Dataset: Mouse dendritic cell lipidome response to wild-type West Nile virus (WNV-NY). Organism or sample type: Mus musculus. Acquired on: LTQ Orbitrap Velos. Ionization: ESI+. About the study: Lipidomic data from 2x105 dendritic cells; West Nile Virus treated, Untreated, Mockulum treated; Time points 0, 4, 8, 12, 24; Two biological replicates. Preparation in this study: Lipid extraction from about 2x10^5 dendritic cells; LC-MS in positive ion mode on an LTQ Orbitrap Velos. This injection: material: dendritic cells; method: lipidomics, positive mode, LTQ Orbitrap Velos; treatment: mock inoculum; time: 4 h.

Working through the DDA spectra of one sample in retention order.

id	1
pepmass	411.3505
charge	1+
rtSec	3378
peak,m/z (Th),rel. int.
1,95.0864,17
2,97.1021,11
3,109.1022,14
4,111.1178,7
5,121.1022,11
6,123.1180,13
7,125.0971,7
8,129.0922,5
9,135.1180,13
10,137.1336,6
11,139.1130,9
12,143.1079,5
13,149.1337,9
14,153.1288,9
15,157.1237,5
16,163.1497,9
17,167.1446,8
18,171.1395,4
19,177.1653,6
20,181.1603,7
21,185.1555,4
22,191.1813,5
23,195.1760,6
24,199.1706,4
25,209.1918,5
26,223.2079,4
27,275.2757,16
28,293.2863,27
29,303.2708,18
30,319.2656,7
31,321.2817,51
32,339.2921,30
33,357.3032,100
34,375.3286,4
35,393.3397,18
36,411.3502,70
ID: Best ion formula, uncertain: C25H47O4+. Estimated probability 0.74.
Peaks:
  95.0864 C7H11+
  97.1021 C7H13+
  109.1022 C8H13+
  111.1178 C8H15+
  121.1022 C9H13+
  123.1180 C9H15+
  125.0971 C8H13O+
  129.0922 C7H13O2+
  135.1180 C10H15+
  137.1336 C10H17+
  139.1130 C9H15O+
  143.1079 C8H15O2+
  149.1337 C11H17+
  153.1288 C10H17O+
  157.1237 C9H17O2+
  163.1497 C12H19+
  167.1446 C11H19O+
  171.1395 C10H19O2+
  177.1653 C13H21+
  181.1603 C12H21O+
  191.1813 C14H23+
  195.1760 C13H23O+
  199.1706 C12H23O2+
  209.1918 C14H25O+
  223.2079 C15H27O+ (C10H20O3 lost)
  275.2757 C20H35+ (C5H12O4 lost)
  293.2863 C20H37O+ (C5H10O3 lost)
  321.2817 C21H37O2+ (C4H10O2 lost)
  339.2921 C21H39O3+ (C4H8O lost)
  357.3032 C21H41O4+ (C4H6 lost)
  393.3397 C25H45O3+ (H2O lost)
  411.3502 C25H47O4+ (precursor)

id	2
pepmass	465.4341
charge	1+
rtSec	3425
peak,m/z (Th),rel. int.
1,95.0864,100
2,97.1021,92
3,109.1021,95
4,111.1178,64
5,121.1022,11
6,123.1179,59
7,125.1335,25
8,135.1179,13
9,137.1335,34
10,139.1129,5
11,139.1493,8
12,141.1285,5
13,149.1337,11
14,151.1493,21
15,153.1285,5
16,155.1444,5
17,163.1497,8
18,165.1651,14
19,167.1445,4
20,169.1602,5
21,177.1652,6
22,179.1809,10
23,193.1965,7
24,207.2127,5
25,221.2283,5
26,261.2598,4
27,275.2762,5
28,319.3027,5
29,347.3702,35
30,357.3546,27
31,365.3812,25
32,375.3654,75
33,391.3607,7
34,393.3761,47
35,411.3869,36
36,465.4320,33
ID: Best ion formula, uncertain: C30H57O3+. Estimated probability 0.58.
Peaks:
  95.0864 C7H11+
  97.1021 C7H13+
  109.1021 C8H13+
  111.1178 C8H15+
  121.1022 C9H13+
  123.1179 C9H15+
  125.1335 C9H17+
  135.1179 C10H15+
  137.1335 C10H17+
  139.1129 C9H15O+
  139.1493 C10H19+
  141.1285 C9H17O+
  149.1337 C11H17+
  151.1493 C11H19+
  153.1285 C10H17O+
  155.1444 C10H19O+
  163.1497 C12H19+
  165.1651 C12H21+
  167.1445 C11H19O+
  169.1602 C11H21O+
  177.1652 C13H21+
  179.1809 C13H23+
  193.1965 C14H25+
  207.2127 C15H27+
  221.2283 C16H29+
  261.2598 C19H33+
  275.2762 C20H35+ (C10H22O3 lost)
  319.3027 C22H39O+ (C8H18O2 lost)
  347.3702 C25H47+ (C5H10O3 lost)
  365.3812 C25H49O+ (C5H8O2 lost)
  375.3654 C26H47O+ (C4H10O2 lost)
  391.3607 C26H47O2+ (C4H10O lost)
  393.3761 C26H49O2+ (C4H8O lost)
  411.3869 C26H51O3+ (C4H6 lost)
  465.4320 C30H57O3+ (precursor)

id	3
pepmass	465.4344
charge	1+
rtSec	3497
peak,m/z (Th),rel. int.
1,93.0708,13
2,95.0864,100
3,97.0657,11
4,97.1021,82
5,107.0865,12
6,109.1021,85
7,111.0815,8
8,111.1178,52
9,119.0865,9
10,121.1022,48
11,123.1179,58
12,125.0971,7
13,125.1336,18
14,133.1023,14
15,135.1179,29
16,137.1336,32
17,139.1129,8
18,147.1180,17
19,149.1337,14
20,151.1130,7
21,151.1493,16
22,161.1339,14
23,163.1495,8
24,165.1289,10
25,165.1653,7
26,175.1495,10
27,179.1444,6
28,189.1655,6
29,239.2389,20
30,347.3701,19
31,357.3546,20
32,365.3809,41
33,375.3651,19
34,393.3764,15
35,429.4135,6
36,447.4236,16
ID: Best ion formula, uncertain: C30H57O3+. Estimated probability 0.58.
Peaks:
  93.0708 C7H9+
  95.0864 C7H11+
  97.0657 C6H9O+
  97.1021 C7H13+
  107.0865 C8H11+
  109.1021 C8H13+
  111.0815 C7H11O+
  111.1178 C8H15+
  119.0865 C9H11+
  121.1022 C9H13+
  123.1179 C9H15+
  125.0971 C8H13O+
  125.1336 C9H17+
  133.1023 C10H13+
  135.1179 C10H15+
  137.1336 C10H17+
  139.1129 C9H15O+
  147.1180 C11H15+
  149.1337 C11H17+
  151.1130 C10H15O+
  151.1493 C11H19+
  161.1339 C12H17+
  163.1495 C12H19+
  165.1289 C11H17O+
  165.1653 C12H21+
  175.1495 C13H19+
  179.1444 C12H19O+
  189.1655 C14H21+
  239.2389 C16H31O+
  347.3701 C25H47+ (C5H10O3 lost)
  365.3809 C25H49O+ (C5H8O2 lost)
  375.3651 C26H47O+ (C4H10O2 lost)
  393.3764 C26H49O2+ (C4H8O lost)
  429.4135 C30H53O+ (2 H2O lost)
  447.4236 C30H55O2+ (H2O lost)

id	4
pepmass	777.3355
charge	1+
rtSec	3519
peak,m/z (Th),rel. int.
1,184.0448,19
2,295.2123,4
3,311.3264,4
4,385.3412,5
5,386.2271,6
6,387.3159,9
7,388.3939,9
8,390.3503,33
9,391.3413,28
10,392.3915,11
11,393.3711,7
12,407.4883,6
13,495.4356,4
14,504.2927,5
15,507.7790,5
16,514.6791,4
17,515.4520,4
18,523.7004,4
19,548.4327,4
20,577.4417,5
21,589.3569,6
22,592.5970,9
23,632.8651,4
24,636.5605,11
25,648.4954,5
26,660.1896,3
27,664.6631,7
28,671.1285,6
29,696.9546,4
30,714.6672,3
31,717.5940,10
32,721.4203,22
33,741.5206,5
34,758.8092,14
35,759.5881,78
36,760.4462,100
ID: Unknown.

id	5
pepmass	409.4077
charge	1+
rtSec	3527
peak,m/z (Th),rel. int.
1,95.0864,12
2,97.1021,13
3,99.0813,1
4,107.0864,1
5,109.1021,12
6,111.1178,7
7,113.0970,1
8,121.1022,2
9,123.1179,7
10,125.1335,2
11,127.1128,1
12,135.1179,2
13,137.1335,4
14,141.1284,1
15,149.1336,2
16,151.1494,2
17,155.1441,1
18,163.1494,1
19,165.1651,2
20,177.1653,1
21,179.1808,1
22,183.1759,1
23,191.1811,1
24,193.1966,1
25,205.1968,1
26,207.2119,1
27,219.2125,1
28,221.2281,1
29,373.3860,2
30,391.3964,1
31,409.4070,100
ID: Likely formula C27H52O2 ([M+H]+, ion C27H53O2+). Estimated probability 0.94.
Peaks:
  95.0864 C7H11+
  97.1021 C7H13+
  99.0813 C6H11O+
  107.0864 C8H11+
  109.1021 C8H13+
  111.1178 C8H15+
  113.0970 C7H13O+
  121.1022 C9H13+
  123.1179 C9H15+
  125.1335 C9H17+
  127.1128 C8H15O+
  135.1179 C10H15+
  137.1335 C10H17+
  141.1284 C9H17O+
  149.1336 C11H17+
  151.1494 C11H19+
  155.1441 C10H19O+
  163.1494 C12H19+
  165.1651 C12H21+
  177.1653 C13H21+
  179.1808 C13H23+
  183.1759 C12H23O+
  191.1811 C14H23+
  193.1966 C14H25+
  207.2119 C15H27+
  373.3860 C27H49+ (2 H2O lost)
  391.3964 C27H51O+ (H2O lost)
  409.4070 C27H53O2+ (precursor)

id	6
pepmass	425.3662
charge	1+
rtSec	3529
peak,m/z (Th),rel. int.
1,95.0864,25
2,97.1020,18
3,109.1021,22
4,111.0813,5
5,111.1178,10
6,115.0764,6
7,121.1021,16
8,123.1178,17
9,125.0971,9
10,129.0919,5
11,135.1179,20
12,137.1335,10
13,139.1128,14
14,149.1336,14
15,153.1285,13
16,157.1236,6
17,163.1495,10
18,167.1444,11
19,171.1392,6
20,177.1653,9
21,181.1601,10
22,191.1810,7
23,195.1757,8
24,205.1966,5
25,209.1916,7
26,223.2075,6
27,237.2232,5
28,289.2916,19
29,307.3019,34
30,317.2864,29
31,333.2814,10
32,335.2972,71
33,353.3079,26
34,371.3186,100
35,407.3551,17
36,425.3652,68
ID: The ion is C26H49O4+. Estimated probability 0.93.
Peaks:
  95.0864 C7H11+
  97.1020 C7H13+
  109.1021 C8H13+
  111.0813 C7H11O+
  111.1178 C8H15+
  115.0764 C6H11O2+
  121.1021 C9H13+
  123.1178 C9H15+
  125.0971 C8H13O+
  129.0919 C7H13O2+
  135.1179 C10H15+
  137.1335 C10H17+
  139.1128 C9H15O+
  149.1336 C11H17+
  153.1285 C10H17O+
  157.1236 C9H17O2+
  163.1495 C12H19+
  167.1444 C11H19O+
  171.1392 C10H19O2+
  177.1653 C13H21+
  181.1601 C12H21O+
  191.1810 C14H23+
  195.1757 C13H23O+
  205.1966 C15H25+
  209.1916 C14H25O+
  223.2075 C15H27O+
  237.2232 C16H29O+ (C10H20O3 lost)
  289.2916 C21H37+ (C5H12O4 lost)
  307.3019 C21H39O+ (C5H10O3 lost)
  335.2972 C22H39O2+ (C4H10O2 lost)
  353.3079 C22H41O3+ (C4H8O lost)
  371.3186 C22H43O4+ (C4H6 lost)
  407.3551 C26H47O3+ (H2O lost)
  425.3652 C26H49O4+ (precursor)

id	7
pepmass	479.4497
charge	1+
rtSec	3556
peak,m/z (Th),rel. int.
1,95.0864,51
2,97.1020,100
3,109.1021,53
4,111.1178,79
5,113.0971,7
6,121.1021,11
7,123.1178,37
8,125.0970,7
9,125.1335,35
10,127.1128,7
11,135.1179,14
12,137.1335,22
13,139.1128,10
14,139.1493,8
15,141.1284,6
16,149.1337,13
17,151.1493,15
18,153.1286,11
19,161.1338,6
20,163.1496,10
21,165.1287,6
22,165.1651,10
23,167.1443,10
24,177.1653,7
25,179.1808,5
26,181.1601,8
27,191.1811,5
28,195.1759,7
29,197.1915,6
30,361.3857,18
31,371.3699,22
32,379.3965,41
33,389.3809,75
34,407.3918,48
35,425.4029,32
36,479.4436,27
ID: Best ion formula, uncertain: C31H59O3+. Estimated probability 0.77.
Peaks:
  95.0864 C7H11+
  97.1020 C7H13+
  109.1021 C8H13+
  111.1178 C8H15+
  113.0971 C7H13O+
  121.1021 C9H13+
  123.1178 C9H15+
  125.0970 C8H13O+
  125.1335 C9H17+
  127.1128 C8H15O+
  135.1179 C10H15+
  137.1335 C10H17+
  139.1128 C9H15O+
  139.1493 C10H19+
  141.1284 C9H17O+
  149.1337 C11H17+
  151.1493 C11H19+
  153.1286 C10H17O+
  161.1338 C12H17+
  163.1496 C12H19+
  165.1287 C11H17O+
  165.1651 C12H21+
  167.1443 C11H19O+
  177.1653 C13H21+
  179.1808 C13H23+
  181.1601 C12H21O+
  191.1811 C14H23+
  195.1759 C13H23O+
  197.1915 C13H25O+
  361.3857 C26H49+ (C5H10O3 lost)
  379.3965 C26H51O+ (C5H8O2 lost)
  389.3809 C27H49O+ (C4H10O2 lost)
  407.3918 C27H51O2+ (C4H8O lost)
  425.4029 C27H53O3+ (C4H6 lost)

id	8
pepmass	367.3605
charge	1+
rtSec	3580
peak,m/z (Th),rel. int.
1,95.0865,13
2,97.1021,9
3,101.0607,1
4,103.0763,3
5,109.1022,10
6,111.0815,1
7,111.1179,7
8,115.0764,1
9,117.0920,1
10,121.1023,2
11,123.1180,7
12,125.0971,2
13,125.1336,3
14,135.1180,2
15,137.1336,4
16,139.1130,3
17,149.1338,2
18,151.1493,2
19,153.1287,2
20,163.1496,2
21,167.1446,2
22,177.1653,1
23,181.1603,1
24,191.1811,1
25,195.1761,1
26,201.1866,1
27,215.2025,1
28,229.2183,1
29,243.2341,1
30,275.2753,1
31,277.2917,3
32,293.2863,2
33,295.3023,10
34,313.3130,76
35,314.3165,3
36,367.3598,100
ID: The ion is C24H47O2+. Likely class: Fatty Acyls. Estimated probability 0.92.
Peaks:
  95.0865 C7H11+
  97.1021 C7H13+
  109.1022 C8H13+
  111.1179 C8H15+
  123.1180 C9H15+
  137.1336 C10H17+
  277.2917 C20H37+ (C4H10O2 lost)
  295.3023 C20H39O+ (C4H8O lost)
  313.3130 C20H41O2+ (C4H6 lost)
  367.3598 C24H47O2+ (precursor)

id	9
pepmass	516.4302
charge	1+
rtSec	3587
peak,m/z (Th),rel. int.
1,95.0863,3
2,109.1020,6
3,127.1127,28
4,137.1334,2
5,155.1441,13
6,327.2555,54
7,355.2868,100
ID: Likely formula C29H54O6 ([M+NH4]+, ion C29H58NO6+). Likely class: Glycerolipids. Estimated probability 0.99.
Peaks:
  109.1020 C8H13+
  127.1127 C8H15O+
  155.1441 C10H19O+
  327.2555 C19H35O4+ (C10H23NO2 lost)
  355.2868 C21H39O4+ (C8H19NO2 lost)

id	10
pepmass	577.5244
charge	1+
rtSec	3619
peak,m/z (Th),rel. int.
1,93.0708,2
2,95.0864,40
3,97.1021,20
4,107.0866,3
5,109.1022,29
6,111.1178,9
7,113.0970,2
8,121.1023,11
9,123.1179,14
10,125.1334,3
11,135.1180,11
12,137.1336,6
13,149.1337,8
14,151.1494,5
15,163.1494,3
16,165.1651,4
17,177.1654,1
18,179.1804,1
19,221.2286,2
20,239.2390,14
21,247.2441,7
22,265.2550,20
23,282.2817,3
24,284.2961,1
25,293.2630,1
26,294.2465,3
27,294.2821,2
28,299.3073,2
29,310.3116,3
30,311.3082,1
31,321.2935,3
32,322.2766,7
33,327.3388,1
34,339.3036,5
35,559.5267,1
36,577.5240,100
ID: The ion is C37H69O4+. Likely class: Glycerolipids. Estimated probability 1.00.
Peaks:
  93.0708 C7H9+
  95.0864 C7H11+
  97.1021 C7H13+
  107.0866 C8H11+
  109.1022 C8H13+
  111.1178 C8H15+
  113.0970 C7H13O+
  121.1023 C9H13+
  123.1179 C9H15+
  125.1334 C9H17+
  135.1180 C10H15+
  137.1336 C10H17+
  149.1337 C11H17+
  151.1494 C11H19+
  163.1494 C12H19+
  165.1651 C12H21+
  221.2286 C16H29+
  239.2390 C16H31O+
  247.2441 C18H31+
  265.2550 C18H33O+
  577.5240 C37H69O4+ (precursor)

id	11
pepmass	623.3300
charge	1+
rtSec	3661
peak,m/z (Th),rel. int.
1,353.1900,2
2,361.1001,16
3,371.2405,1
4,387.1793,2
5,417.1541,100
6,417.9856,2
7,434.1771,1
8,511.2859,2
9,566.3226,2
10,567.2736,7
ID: Best formula C35H39FN8O2 as [M+H]+; not identified further.
Peaks:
  361.1001 C24H13N2O2+
  417.1541 C27H18FN4+

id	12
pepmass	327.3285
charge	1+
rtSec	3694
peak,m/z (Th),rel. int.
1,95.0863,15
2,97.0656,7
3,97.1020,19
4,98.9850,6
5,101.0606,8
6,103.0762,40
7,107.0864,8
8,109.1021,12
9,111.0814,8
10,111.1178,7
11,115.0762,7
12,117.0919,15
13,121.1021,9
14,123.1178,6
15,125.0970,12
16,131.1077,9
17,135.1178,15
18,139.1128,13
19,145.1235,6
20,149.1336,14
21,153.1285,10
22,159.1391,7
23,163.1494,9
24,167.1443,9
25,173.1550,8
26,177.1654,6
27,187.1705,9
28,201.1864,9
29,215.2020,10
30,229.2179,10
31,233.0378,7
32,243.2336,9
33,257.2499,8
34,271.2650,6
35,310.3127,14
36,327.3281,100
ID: The ion is C21H43O2+. Likely class: Fatty Acyls. Estimated probability 1.00.
Peaks:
  95.0863 C7H11+
  97.0656 C6H9O+
  97.1020 C7H13+
  101.0606 C5H9O2+
  103.0762 C5H11O2+
  107.0864 C8H11+
  109.1021 C8H13+
  111.0814 C7H11O+
  111.1178 C8H15+
  115.0762 C6H11O2+
  117.0919 C6H13O2+
  121.1021 C9H13+
  123.1178 C9H15+
  125.0970 C8H13O+
  131.1077 C7H15O2+ (C14H28 lost)
  135.1178 C10H15+ (C11H28O2 lost)
  139.1128 C9H15O+ (C12H28O lost)
  145.1235 C8H17O2+ (C13H26 lost)
  149.1336 C11H17+ (C10H26O2 lost)
  153.1285 C10H17O+ (C11H26O lost)
  159.1391 C9H19O2+ (C12H24 lost)
  163.1494 C12H19+ (C9H24O2 lost)
  167.1443 C11H19O+ (C10H24O lost)
  173.1550 C10H21O2+ (C11H22 lost)
  177.1654 C13H21+ (C8H22O2 lost)
  187.1705 C11H23O2+ (C10H20 lost)
  201.1864 C12H25O2+ (C9H18 lost)
  215.2020 C13H27O2+ (C8H16 lost)
  229.2179 C14H29O2+ (C7H14 lost)
  243.2336 C15H31O2+ (C6H12 lost)
  257.2499 C16H33O2+ (C5H10 lost)
  271.2650 C17H35O2+ (C4H8 lost)
  327.3281 C21H43O2+ (precursor)

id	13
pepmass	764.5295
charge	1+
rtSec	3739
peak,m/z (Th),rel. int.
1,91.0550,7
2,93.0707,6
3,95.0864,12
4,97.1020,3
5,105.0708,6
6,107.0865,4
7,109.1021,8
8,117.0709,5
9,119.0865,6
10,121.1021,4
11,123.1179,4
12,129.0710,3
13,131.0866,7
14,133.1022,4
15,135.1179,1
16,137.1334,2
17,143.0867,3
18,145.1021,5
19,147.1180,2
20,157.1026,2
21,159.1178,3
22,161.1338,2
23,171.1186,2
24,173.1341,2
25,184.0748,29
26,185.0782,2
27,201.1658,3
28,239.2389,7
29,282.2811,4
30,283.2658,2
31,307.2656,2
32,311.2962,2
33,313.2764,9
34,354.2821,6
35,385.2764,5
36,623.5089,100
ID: The ion is C43H75NO8P+. Likely class: Glycerophospholipids. Estimated probability 1.00.
Peaks:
  91.0550 C7H7+
  93.0707 C7H9+
  95.0864 C7H11+
  105.0708 C8H9+
  107.0865 C8H11+
  109.1021 C8H13+
  117.0709 C9H9+
  119.0865 C9H11+
  131.0866 C10H11+
  133.1022 C10H13+
  145.1021 C11H13+
  184.0748 C5H15NO4P+
  239.2389 C16H31O+
  313.2764 C19H37O3+
  354.2821 C24H36NO+
  385.2764 C25H37O3+
  623.5089 C41H67O4+ (C2H8NO4P lost)

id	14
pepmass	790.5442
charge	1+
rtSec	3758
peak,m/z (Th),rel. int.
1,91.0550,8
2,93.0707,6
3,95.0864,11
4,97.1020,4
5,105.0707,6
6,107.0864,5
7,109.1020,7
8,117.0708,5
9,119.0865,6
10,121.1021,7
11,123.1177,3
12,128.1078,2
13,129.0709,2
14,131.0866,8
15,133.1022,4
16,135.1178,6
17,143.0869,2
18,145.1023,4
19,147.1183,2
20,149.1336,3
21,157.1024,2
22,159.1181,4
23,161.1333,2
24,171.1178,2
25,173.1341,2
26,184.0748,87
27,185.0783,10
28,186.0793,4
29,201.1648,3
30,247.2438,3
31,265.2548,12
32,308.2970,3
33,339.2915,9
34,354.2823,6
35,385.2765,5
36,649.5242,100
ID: The ion is C45H77NO8P+. Likely class: Glycerophospholipids. Estimated probability 1.00.
Peaks:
  91.0550 C7H7+
  93.0707 C7H9+
  95.0864 C7H11+
  97.1020 C7H13+
  105.0707 C8H9+
  107.0864 C8H11+
  109.1020 C8H13+
  117.0708 C9H9+
  119.0865 C9H11+
  121.1021 C9H13+
  131.0866 C10H11+
  135.1178 C10H15+
  184.0748 C5H15NO4P+
  265.2548 C18H33O+
  339.2915 C21H39O3+
  354.2823 C24H36NO+
  385.2765 C25H37O3+
  649.5242 C43H69O4+ (C2H8NO4P lost)

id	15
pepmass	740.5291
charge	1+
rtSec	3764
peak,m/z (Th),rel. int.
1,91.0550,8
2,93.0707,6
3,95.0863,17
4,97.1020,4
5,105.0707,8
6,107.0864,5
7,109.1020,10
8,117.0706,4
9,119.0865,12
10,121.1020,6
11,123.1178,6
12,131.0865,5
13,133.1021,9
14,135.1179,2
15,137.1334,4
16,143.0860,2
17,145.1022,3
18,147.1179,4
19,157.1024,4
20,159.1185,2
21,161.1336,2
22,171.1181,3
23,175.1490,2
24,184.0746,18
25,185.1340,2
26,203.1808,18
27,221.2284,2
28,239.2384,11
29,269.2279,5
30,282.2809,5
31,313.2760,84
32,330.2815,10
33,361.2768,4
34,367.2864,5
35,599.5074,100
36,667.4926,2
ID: The ion is C41H75NO8P+. Likely class: Glycerophospholipids. Estimated probability 1.00.
Peaks:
  91.0550 C7H7+
  93.0707 C7H9+
  95.0863 C7H11+
  105.0707 C8H9+
  107.0864 C8H11+
  109.1020 C8H13+
  119.0865 C9H11+
  121.1020 C9H13+
  123.1178 C9H15+
  131.0865 C10H11+
  133.1021 C10H13+
  147.1179 C11H15+
  184.0746 C5H15NO4P+
  203.1808 C15H23+
  239.2384 C16H31O+
  269.2279 C20H29+
  282.2809 C18H36NO+
  313.2760 C19H37O3+
  330.2815 C22H36NO+
  361.2768 C23H37O3+
  367.2864 C22H39O4+
  599.5074 C39H67O4+ (C2H8NO4P lost)

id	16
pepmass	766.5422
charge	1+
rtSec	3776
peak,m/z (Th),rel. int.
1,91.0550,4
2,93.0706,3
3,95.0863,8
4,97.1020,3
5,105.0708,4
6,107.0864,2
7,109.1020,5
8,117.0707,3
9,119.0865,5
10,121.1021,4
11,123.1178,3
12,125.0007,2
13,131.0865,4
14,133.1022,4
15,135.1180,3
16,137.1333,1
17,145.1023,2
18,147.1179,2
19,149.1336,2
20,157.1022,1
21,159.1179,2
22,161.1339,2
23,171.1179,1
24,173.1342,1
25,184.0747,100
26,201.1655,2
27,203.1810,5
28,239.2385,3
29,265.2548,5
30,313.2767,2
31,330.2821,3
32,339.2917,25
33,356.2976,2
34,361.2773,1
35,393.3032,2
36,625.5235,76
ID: The ion is C43H77NO8P+. Likely class: Glycerophospholipids. Estimated probability 1.00.
Peaks:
  95.0863 C7H11+
  109.1020 C8H13+
  119.0865 C9H11+
  121.1021 C9H13+
  184.0747 C5H15NO4P+
  203.1810 C15H23+
  265.2548 C18H33O+
  339.2917 C21H39O3+
  625.5235 C41H69O4+ (C2H8NO4P lost)

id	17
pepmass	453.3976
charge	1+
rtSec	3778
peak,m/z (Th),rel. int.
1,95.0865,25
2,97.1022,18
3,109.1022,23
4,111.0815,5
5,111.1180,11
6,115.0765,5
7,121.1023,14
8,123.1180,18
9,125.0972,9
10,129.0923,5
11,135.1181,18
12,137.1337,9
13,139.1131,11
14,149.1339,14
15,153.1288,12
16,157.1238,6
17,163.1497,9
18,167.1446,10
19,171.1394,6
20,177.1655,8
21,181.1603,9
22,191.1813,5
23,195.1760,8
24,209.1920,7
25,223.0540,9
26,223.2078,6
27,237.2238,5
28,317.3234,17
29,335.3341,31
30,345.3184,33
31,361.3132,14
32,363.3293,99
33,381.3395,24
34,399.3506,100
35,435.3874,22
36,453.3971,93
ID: The ion is C28H53O4+. Estimated probability 0.90.
Peaks:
  95.0865 C7H11+
  97.1022 C7H13+
  109.1022 C8H13+
  111.0815 C7H11O+
  111.1180 C8H15+
  115.0765 C6H11O2+
  121.1023 C9H13+
  123.1180 C9H15+
  125.0972 C8H13O+
  129.0923 C7H13O2+
  135.1181 C10H15+
  137.1337 C10H17+
  139.1131 C9H15O+
  149.1339 C11H17+
  153.1288 C10H17O+
  157.1238 C9H17O2+
  163.1497 C12H19+
  167.1446 C11H19O+
  171.1394 C10H19O2+
  177.1655 C13H21+
  181.1603 C12H21O+
  191.1813 C14H23+
  195.1760 C13H23O+
  209.1920 C14H25O+
  223.2078 C15H27O+
  237.2238 C16H29O+
  317.3234 C23H41+ (C5H12O4 lost)
  335.3341 C23H43O+ (C5H10O3 lost)
  363.3293 C24H43O2+ (C4H10O2 lost)
  381.3395 C24H45O3+ (C4H8O lost)
  399.3506 C24H47O4+ (C4H6 lost)
  435.3874 C28H51O3+ (H2O lost)
  453.3971 C28H53O4+ (precursor)

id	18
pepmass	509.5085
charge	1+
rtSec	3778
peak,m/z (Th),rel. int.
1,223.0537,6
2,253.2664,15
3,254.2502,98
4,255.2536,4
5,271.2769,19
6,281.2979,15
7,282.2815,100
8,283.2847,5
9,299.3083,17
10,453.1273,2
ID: Likely formula C32H64N2O2 ([M+H]+, ion C32H65N2O2+). Likely class: Fatty Acyls. Estimated probability 0.93.
Peaks:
  253.2664 C16H33N2+
  254.2502 C16H32NO+
  271.2769 C16H35N2O+
  281.2979 C18H37N2+
  282.2815 C18H36NO+
  299.3083 C18H39N2O+
Candidates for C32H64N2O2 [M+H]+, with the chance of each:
  N-[2-(tetradecanoylamino)ethyl]hexadecanamide, CCCCCCCCCCCCCCCC(=O)NCCNC(=O)CCCCCCCCCCCCC (0.50)
  not listed (0.50)
